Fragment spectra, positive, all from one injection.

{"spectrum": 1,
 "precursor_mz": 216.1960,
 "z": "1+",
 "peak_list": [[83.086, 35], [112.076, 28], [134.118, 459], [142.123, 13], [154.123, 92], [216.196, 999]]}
The ion is C12H26NO2+. Elutes at 109 s.
Peak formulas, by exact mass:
  83.086 = C6H11+
  112.076 = C6H10NO+
  134.118 = C6H16NO2+ loss of C6H10
  154.123 = C9H16NO+ loss of C3H10O
  216.196 = C12H26NO2+ (precursor)

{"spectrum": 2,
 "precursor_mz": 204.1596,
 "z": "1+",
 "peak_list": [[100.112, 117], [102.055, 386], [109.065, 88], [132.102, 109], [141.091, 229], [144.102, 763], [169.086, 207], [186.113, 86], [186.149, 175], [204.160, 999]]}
C10H22NO3+; most likely C10H21NO3 as [M+H]+. No structure assigned. Elutes at 111 s.
Peak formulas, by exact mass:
  100.112 = C6H14N+
  102.055 = C4H8NO2+
  109.065 = C7H9O+ loss of C3H13NO2
  132.102 = C6H14NO2+ loss of C4H8O
  141.091 = C8H13O2+ loss of C2H9NO
  144.102 = C7H14NO2+ loss of C3H8O
  186.149 = C10H20NO2+ loss of H2O
  204.160 = C10H22NO3+ (precursor)

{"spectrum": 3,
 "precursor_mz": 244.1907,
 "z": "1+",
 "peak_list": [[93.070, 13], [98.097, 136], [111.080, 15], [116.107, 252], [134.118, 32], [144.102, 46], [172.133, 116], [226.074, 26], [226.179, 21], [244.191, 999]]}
The ion is C13H26NO3+. Elutes at 86 s.
Peak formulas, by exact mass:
  93.070 = C7H9+
  98.097 = C6H12N+
  111.080 = C7H11O+
  116.107 = C6H14NO+
  134.118 = C6H16NO2+
  144.102 = C7H14NO2+
  172.133 = C9H18NO2+ loss of C4H8O
  226.179 = C13H24NO2+ loss of H2O
  244.191 = C13H26NO3+ (precursor)

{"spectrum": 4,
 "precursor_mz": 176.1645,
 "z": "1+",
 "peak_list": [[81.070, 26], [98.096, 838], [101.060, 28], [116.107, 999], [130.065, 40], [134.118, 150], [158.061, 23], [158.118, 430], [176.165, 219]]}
C9H22NO2+; most likely C9H21NO2 as [M+H]+. No structure assigned. Elutes at 90 s.
Peak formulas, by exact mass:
  98.096 = C6H12N+ loss of C3H10O2
  116.107 = C6H14NO+ loss of C3H8O
  134.118 = C6H16NO2+ loss of C3H6
  176.165 = C9H22NO2+ (precursor)

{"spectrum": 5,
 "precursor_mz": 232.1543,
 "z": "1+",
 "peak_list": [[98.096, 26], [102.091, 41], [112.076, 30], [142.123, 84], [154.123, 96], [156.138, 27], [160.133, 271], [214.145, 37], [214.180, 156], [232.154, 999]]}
The ion is C11H22NO4+. Elutes at 73 s.
Peak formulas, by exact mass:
  98.096 = C6H12N+
  102.091 = C5H12NO+
  112.076 = C6H10NO+
  142.123 = C8H16NO+ loss of C3H6O3
  154.123 = C9H16NO+ loss of C2H6O3
  156.138 = C9H18NO+ loss of C2H4O3
  160.133 = C8H18NO2+ loss of C3H4O2
  232.154 = C11H22NO4+ (precursor)

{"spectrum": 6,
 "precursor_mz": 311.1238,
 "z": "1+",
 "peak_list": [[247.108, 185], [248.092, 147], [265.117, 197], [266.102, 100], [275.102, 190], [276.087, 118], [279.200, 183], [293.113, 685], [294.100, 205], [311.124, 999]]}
C14H19N2O6+; most likely C14H18N2O6 as [M+H]+. No structure assigned. Elutes at 81 s.
Peak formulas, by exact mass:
  247.108 = C13H15N2O3+ loss of CH2O2 + H2O
  248.092 = C13H14NO4+ loss of CH5NO2
  265.117 = C13H17N2O4+ loss of CH2O2
  266.102 = C13H16NO5+ loss of CH3NO
  275.102 = C14H15N2O4+ loss of 2 H2O
  276.087 = C14H14NO5+ loss of H2O + NH3
  293.113 = C14H17N2O5+ loss of H2O
  311.124 = C14H19N2O6+ (precursor)

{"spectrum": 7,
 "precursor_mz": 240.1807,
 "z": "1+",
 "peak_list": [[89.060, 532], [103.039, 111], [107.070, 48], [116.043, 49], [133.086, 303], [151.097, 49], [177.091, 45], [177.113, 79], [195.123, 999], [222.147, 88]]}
C10H26NO5+; most likely C10H22O5 as [M+NH4]+. No structure assigned. Class: Organooxygen compounds. Elutes at 108 s.
Peak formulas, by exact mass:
  89.060 = C4H9O2+
  103.039 = C4H7O3+
  107.070 = C4H11O3+
  151.097 = C6H15O4+ loss of C4H11NO
  177.113 = C8H17O4+ loss of C2H9NO
  195.123 = C8H19O5+ loss of C2H7N
Chance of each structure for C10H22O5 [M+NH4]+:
  3,6,9,12-Tetraoxatetradecan-1-ol, CCOCCOCCOCCOCCO (43%)
  not listed (57%)

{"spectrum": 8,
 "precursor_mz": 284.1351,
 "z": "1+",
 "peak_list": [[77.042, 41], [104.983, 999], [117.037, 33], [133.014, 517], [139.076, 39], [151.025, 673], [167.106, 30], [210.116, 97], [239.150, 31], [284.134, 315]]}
No annotation. Elutes at 101 s.

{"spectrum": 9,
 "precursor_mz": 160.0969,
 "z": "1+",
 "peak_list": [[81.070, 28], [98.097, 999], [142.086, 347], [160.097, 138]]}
C7H14NO3+; most likely C7H13NO3 as [M+H]+. No structure assigned. Elutes at 116 s.
Peak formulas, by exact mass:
  98.097 = C6H12N+ loss of CH2O3
  142.086 = C7H12NO2+ loss of H2O
  160.097 = C7H14NO3+ (precursor)
Chance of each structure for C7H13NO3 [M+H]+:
  7-amino-3-oxoheptanoic acid, NCCCCC(=O)CC(=O)O (10%)
  not listed (90%)

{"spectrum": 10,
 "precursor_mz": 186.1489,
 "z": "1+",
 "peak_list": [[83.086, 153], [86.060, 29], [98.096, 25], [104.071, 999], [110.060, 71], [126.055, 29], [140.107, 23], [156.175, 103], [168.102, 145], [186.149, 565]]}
C10H20NO2+; most likely C10H19NO2 as [M+H]+. No structure assigned. Elutes at 101 s.
Peak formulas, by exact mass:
  83.086 = C6H11+
  104.071 = C4H10NO2+ loss of C6H10
  186.149 = C10H20NO2+ (precursor)

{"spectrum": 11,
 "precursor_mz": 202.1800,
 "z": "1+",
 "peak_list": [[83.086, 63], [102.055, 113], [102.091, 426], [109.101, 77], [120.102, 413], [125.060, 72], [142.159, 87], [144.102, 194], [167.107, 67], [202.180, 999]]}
The ion is C11H24NO2+. Elutes at 82 s.
Peak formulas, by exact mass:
  83.086 = C6H11+
  102.055 = C4H8NO2+
  102.091 = C5H12NO+
  109.101 = C8H13+ loss of C3H11NO2
  120.102 = C5H14NO2+ loss of C6H10
  142.159 = C9H20N+ loss of C2H4O2
  144.102 = C7H14NO2+ loss of C4H10
  202.180 = C11H24NO2+ (precursor)

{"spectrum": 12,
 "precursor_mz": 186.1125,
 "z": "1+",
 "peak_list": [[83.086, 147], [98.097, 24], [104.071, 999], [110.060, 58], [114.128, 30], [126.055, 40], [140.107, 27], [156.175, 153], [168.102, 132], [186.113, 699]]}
The ion is C9H16NO3+. Elutes at 98 s.
Peak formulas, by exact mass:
  83.086 = C6H11+
  104.071 = C4H10NO2+ loss of C5H6O
  110.060 = C6H8NO+ loss of C3H8O2
  126.055 = C6H8NO2+ loss of C3H8O
  168.102 = C9H14NO2+ loss of H2O
  186.113 = C9H16NO3+ (precursor)

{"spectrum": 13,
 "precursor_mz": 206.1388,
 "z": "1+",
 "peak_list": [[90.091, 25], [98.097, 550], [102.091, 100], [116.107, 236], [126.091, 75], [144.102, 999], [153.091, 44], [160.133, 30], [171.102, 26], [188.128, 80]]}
The ion is C9H20NO4+. Elutes at 118 s.
Peak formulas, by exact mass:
  98.097 = C6H12N+
  102.091 = C5H12NO+
  116.107 = C6H14NO+ loss of C3H6O3
  126.091 = C7H12NO+ loss of C2H8O3
  144.102 = C7H14NO2+ loss of C2H6O2
  153.091 = C9H13O2+ loss of 2 H2O + NH3
  188.128 = C9H18NO3+ loss of H2O

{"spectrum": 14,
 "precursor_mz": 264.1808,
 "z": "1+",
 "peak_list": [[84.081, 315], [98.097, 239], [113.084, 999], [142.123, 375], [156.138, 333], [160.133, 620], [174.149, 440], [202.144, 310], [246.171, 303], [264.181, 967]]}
Ion formula probably C12H26NO5+. Elutes at 90 s.
Peak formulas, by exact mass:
  84.081 = C5H10N+
  98.097 = C6H12N+
  142.123 = C8H16NO+
  156.138 = C9H18NO+
  160.133 = C8H18NO2+
  174.149 = C9H20NO2+ loss of C3H6O3
  202.144 = C10H20NO3+ loss of C2H6O2
  246.171 = C12H24NO4+ loss of H2O
  264.181 = C12H26NO5+ (precursor)

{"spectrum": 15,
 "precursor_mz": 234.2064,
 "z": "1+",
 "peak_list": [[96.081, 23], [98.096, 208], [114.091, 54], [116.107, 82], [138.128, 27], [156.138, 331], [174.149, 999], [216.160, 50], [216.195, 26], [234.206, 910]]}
The ion is C12H28NO3+. Class: Organooxygen compounds. Elutes at 74 s.
Peak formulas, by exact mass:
  98.096 = C6H12N+
  114.091 = C6H12NO+
  116.107 = C6H14NO+
  156.138 = C9H18NO+ loss of C3H10O2
  174.149 = C9H20NO2+ loss of C3H8O
  234.206 = C12H28NO3+ (precursor)

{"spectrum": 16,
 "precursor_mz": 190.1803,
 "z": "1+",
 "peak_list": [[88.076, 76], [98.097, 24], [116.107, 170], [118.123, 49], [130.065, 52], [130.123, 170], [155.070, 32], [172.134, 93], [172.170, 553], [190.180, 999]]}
The ion is C10H24NO2+. Elutes at 111 s.
Peak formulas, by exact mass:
  88.076 = C4H10NO+
  98.097 = C6H12N+ loss of C4H12O2
  116.107 = C6H14NO+ loss of C4H10O
  118.123 = C6H16NO+ loss of C4H8O
  130.123 = C7H16NO+ loss of C3H8O
  172.170 = C10H22NO+ loss of H2O
  190.180 = C10H24NO2+ (precursor)

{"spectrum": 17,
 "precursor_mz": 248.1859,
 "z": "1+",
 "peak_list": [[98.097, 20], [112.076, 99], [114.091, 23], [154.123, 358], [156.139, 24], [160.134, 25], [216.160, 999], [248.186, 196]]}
Ion formula probably C12H26NO4+. Elutes at 96 s.
Peak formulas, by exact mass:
  112.076 = C6H10NO+
  154.123 = C9H16NO+ loss of C3H10O3
  216.160 = C11H22NO3+ loss of CH4O
  248.186 = C12H26NO4+ (precursor)

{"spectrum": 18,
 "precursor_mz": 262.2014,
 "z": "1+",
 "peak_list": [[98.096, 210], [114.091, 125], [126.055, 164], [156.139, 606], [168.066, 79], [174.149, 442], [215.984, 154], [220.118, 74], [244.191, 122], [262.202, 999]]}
The ion is C13H28NO4+. Elutes at 113 s.
Peak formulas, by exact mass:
  98.096 = C6H12N+
  114.091 = C6H12NO+
  126.055 = C6H8NO2+
  156.139 = C9H18NO+
  174.149 = C9H20NO2+ loss of C4H8O2
  244.191 = C13H26NO3+ loss of H2O
  262.202 = C13H28NO4+ (precursor)

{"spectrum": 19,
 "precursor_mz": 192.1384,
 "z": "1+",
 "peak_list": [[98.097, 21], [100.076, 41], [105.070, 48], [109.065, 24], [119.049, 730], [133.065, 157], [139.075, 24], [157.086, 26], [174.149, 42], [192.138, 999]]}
The ion is C12H18NO+. Class: Benzene and substituted derivatives. Elutes at 92 s.
Peak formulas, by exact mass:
  100.076 = C5H10NO+ loss of C7H8
  105.070 = C8H9+ loss of C4H9NO
  119.049 = C8H7O+ loss of C4H11N
  133.065 = C9H9O+ loss of C3H9N
  192.138 = C12H18NO+ (precursor)

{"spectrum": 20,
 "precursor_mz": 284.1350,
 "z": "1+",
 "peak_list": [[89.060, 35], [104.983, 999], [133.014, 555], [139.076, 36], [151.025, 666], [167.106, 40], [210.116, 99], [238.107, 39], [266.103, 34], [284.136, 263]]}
No confident match or formula. Elutes at 95 s.

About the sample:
Source given for the study: environmental samples
Mass spectrometer: Q Exactive
Study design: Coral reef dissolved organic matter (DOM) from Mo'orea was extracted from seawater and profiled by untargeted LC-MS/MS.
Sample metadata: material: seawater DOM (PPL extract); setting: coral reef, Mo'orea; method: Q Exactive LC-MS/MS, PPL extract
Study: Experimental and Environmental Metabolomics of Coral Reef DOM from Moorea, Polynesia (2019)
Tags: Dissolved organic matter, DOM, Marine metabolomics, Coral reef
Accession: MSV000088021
